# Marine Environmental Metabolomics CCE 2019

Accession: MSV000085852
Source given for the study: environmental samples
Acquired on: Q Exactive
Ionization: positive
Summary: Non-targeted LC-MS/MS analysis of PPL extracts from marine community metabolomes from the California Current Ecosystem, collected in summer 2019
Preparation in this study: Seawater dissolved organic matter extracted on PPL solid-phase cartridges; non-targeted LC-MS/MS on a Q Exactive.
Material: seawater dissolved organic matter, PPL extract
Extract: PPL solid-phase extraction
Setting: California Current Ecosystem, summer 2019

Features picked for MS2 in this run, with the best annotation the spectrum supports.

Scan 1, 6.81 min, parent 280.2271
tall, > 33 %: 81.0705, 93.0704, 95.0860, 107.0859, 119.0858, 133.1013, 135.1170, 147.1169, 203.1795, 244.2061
Ion formula C17H30NO2+; adduct and structure open. Likely class: Prenol lipids.
Fragment ions: 244.2061 C17H26N+ loss of 2 H2O; 203.1795 C15H23+ loss of C2H7NO2; 147.1169 C11H15+; 135.1170 C10H15+; 119.0858 C9H11+; 107.0859 C8H11+; 95.0860 C7H11+; 93.0704 C7H9+; 81.0705 C6H9+

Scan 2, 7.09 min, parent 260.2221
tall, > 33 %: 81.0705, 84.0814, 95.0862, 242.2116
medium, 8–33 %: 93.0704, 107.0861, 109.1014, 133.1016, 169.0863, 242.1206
Ion formula C14H30NO3+; adduct and structure open.
Fragment ions: 242.2116 C14H28NO2+ loss of H2O; 109.1014 C8H13+; 107.0861 C8H11+; 95.0862 C7H11+; 93.0704 C7H9+; 84.0814 C5H10N+; 81.0705 C6H9+

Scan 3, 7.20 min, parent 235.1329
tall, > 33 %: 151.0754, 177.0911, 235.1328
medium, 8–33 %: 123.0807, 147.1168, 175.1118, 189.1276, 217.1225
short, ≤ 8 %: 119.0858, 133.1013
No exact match. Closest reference: Alloalantolactone, C=C1C(=O)OC2CC3(C)CCCC(C)=C3CC12 ([M+H]+ 233.1536), shifted by +1.9793 (+O -CH2). So [M+H]+ of C14H18O3. The formula is firmer than the structure.
Fragment ions: 235.1328 C14H19O3+ (precursor); 217.1225 C14H17O2+ loss of H2O; 189.1276 C13H17O+ loss of CH2O2; 177.0911 C11H13O2+ loss of C3H6O; 151.0754 C9H11O2+ loss of C5H8O; 147.1168 C11H15+ loss of C3H4O3; 123.0807 C8H11O+; 119.0858 C9H11+

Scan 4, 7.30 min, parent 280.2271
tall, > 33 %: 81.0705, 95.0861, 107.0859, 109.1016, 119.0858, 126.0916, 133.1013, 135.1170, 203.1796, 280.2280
Ion formula C17H30NO2+; adduct and structure open.
Fragment ions: 280.2280 C17H30NO2+ (precursor); 203.1796 C15H23+ loss of C2H7NO2; 135.1170 C10H15+; 126.0916 C7H12NO+; 119.0858 C9H11+; 109.1016 C8H13+; 107.0859 C8H11+; 95.0861 C7H11+; 81.0705 C6H9+

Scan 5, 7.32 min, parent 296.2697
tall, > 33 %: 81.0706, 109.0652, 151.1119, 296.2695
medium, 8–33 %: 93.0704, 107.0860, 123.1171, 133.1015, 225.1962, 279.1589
Ion C17H34N3O+; neutral C17H33N3O, RDBE 3; structure open.
Fragment ions: 296.2695 C17H34N3O+ (precursor); 225.1962 C13H25N2O+ loss of C4H9N; 151.1119 C10H15O+; 123.1171 C9H15+; 109.0652 C7H9O+; 107.0860 C8H11+; 93.0704 C7H9+; 81.0706 C6H9+

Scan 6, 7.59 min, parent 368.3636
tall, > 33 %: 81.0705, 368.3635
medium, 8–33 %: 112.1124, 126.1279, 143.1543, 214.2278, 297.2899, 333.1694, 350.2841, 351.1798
Ion formula C22H46N3O+; adduct and structure open. This ion alone may not settle the call.
Fragment ions: 368.3635 C22H46N3O+ (precursor); 214.2278 C12H28N3+; 143.1543 C8H19N2+; 126.1279 C8H16N+; 112.1124 C7H14N+; 81.0705 C6H9+

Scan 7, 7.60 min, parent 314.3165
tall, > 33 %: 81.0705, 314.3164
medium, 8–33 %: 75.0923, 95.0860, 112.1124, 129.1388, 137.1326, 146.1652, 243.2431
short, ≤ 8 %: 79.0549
Likely formula C18H39N3O ([M+H]+, ion C18H40N3O+).
Fragment ions: 314.3164 C18H40N3O+ (precursor); 243.2431 C14H31N2O+ loss of C4H9N; 146.1652 C7H20N3+; 137.1326 C10H17+; 129.1388 C7H17N2+; 112.1124 C7H14N+; 95.0860 C7H11+; 81.0705 C6H9+; 79.0549 C6H7+; 75.0923 C3H11N2+

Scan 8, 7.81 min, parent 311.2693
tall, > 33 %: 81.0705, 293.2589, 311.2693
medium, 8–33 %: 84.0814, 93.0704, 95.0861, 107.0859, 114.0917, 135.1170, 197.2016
Best ion formula, uncertain: C18H35N2O2+.
Fragment ions: 311.2693 C18H35N2O2+ (precursor); 293.2589 C18H33N2O+ loss of H2O; 197.2016 C12H25N2+; 135.1170 C10H15+; 114.0917 C6H12NO+; 107.0859 C8H11+; 95.0861 C7H11+; 93.0704 C7H9+; 84.0814 C5H10N+; 81.0705 C6H9+

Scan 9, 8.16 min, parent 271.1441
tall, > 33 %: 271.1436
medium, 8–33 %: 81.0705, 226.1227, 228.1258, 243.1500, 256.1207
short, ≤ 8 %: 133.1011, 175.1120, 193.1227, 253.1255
Likely formula C16H18N2O2 ([M+H]+, ion C16H19N2O2+).
Fragment ions: 271.1436 C16H19N2O2+ (precursor); 256.1207 C15H16N2O2+•; 243.1500 C15H19N2O+ loss of CO; 228.1258 C14H16N2O+•; 226.1227 C15H16NO+ loss of CH3NO; 193.1227 C12H17O2+ loss of C4H2N2; 175.1120 C12H15O+ loss of C4H4N2O; 81.0705 C6H9+

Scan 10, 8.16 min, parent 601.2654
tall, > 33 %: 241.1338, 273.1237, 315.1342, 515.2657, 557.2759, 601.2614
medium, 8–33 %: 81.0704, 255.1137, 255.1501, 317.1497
Likely formula C33H36N4O7 ([M+H]+, ion C33H37N4O7+). Likely class: Tetrapyrroles and derivatives.
Fragment ions: 601.2614 C33H37N4O7+ (precursor); 557.2759 C32H37N4O5+ loss of CO2; 515.2657 C30H35N4O4+ loss of C3H2O3; 317.1497 C17H21N2O4+; 315.1342 C17H19N2O4+; 273.1237 C15H17N2O3+; 255.1501 C16H19N2O+; 255.1137 C15H15N2O2+; 241.1338 C15H17N2O+; 81.0704 C6H9+

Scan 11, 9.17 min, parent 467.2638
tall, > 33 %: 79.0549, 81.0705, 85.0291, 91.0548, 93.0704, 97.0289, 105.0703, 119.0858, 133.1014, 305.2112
Formula only (level 4): ion C25H39O8+; adduct uncertain.
Fragment ions: 305.2112 C19H29O3+; 119.0858 C9H11+; 105.0703 C8H9+; 97.0289 C5H5O2+; 93.0704 C7H9+; 91.0548 C7H7+; 85.0291 C4H5O2+; 81.0705 C6H9+; 79.0549 C6H7+

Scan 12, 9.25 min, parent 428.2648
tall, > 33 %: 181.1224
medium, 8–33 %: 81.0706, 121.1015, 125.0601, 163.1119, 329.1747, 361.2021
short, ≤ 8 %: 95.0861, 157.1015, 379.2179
Likely formula C22H34O7 ([M+NH4]+, ion C22H38NO7+).
Fragment ions: 361.2021 C21H29O5+ loss of CH9NO2; 181.1224 C11H17O2+; 163.1119 C11H15O+; 157.1015 C12H13+; 125.0601 C7H9O2+; 95.0861 C7H11+; 81.0706 C6H9+

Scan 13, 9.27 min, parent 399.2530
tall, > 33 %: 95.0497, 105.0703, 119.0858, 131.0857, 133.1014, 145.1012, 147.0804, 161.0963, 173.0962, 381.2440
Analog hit: terpestacin | CC1=CCC2(C)C(=O)C(=O)C(=C(C)CO)C2CCC(C)C(O)CCC(C)=CCC1 | [M+H]+ | delta -4.0313 | -H4. Ion C25H35O4+, neutral C25H34O4. The formula is firmer than the structure.
Fragment ions: 381.2440 C25H33O3+ loss of H2O; 173.0962 C12H13O+; 161.0963 C11H13O+; 131.0857 C10H11+; 119.0858 C9H11+; 105.0703 C8H9+

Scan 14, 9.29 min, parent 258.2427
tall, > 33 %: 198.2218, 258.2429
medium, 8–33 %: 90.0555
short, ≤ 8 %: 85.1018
Likely formula C15H31NO2 ([M+H]+, ion C15H32NO2+). Likely class: Carboxylic acids and derivatives.
Candidates for C15H31NO2 [M+H]+, with the chance of each: 3-(dodecylamino)propanoic acid, CCCCCCCCCCCCNCCC(=O)O (0.23); other (0.77)
Fragment ions: 258.2429 C15H32NO2+ (precursor); 198.2218 C13H28N+ loss of C2H4O2; 90.0555 C3H8NO2+; 85.1018 C6H13+

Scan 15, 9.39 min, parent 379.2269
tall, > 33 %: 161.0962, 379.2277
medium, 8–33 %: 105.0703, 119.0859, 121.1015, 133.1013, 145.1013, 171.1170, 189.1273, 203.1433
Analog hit: 4-Androsten-11beta-ol-3,17-dione | CC12CC(O)C3C(CCC4=CC(=O)CCC43C)C1CCC2=O | [M+H]+ | delta +76.0313 | +C6H4. Ion C25H31O3+, neutral C25H30O3. Treat the relationship as a lead only.
Fragment ions: 379.2277 C25H31O3+ (precursor); 189.1273 C13H17O+; 171.1170 C13H15+; 161.0962 C11H13O+; 119.0859 C9H11+; 105.0703 C8H9+

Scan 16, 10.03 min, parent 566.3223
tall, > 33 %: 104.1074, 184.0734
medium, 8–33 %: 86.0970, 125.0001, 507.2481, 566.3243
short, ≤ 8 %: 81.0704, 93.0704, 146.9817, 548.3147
Ion formula C28H50NNaO7P+; adduct and structure open. Likely class: Glycerophospholipids.
Fragment ions: 566.3243 C28H50NNaO7P+ (precursor); 104.1074 C5H14NO+; 86.0970 C5H12N+

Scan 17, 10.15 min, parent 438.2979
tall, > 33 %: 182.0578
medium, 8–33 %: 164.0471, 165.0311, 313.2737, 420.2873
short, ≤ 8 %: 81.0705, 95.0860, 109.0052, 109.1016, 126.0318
Likely formula C21H44NO6P ([M+H]+, ion C21H45NO6P+).
Fragment ions: 182.0578 C5H13NO4P+; 165.0311 C5H10O4P+; 164.0471 C5H11NO3P+; 126.0318 C2H9NO3P+; 109.1016 C8H13+; 109.0052 C2H6O3P+; 95.0860 C7H11+; 81.0705 C6H9+

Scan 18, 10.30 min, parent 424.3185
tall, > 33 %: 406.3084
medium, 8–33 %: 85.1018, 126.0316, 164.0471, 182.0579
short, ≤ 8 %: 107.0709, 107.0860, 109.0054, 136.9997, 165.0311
Likely formula C21H46NO5P ([M+H]+, ion C21H47NO5P+).
Candidates for C21H46NO5P [M+H]+, with the chance of each: CCCCCCCCCCCCCCCCOCC(O)COP(=O)(O)CCN (in silico) (0.17); other (0.83)
Fragment ions: 406.3084 C21H45NO4P+ loss of H2O; 182.0579 C5H13NO4P+; 165.0311 C5H10O4P+; 164.0471 C5H11NO3P+; 126.0316 C2H9NO3P+; 109.0054 C2H6O3P+; 85.1018 C6H13+

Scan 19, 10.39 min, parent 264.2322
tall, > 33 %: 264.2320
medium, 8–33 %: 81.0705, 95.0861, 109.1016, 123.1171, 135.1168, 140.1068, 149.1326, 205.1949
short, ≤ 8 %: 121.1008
Likely formula C17H29NO ([M+H]+, ion C17H30NO+). Likely class: Prenol lipids.
Candidates for C17H29NO [M+H]+, with the chance of each: N-[(2E,6E)-3,7,11-trimethyldodeca-2,6,10-trienyl]acetamide, CC(=O)NCC=C(C)CCC=C(C)CCC=C(C)C (0.41); other (0.59)
Fragment ions: 264.2320 C17H30NO+ (precursor); 205.1949 C15H25+ loss of C2H5NO; 149.1326 C11H17+; 140.1068 C8H14NO+; 135.1168 C10H15+; 123.1171 C9H15+; 109.1016 C8H13+; 95.0861 C7H11+; 81.0705 C6H9+

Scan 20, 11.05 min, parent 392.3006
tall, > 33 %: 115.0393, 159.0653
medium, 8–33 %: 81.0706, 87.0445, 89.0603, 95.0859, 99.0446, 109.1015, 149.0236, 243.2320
Likely formula C20H38O6 ([M+NH4]+, ion C20H42NO6+).
Fragment ions: 243.2320 C15H31O2+; 159.0653 C7H11O4+; 115.0393 C5H7O3+; 109.1015 C8H13+; 99.0446 C5H7O2+; 95.0859 C7H11+; 89.0603 C4H9O2+; 87.0445 C4H7O2+; 81.0706 C6H9+
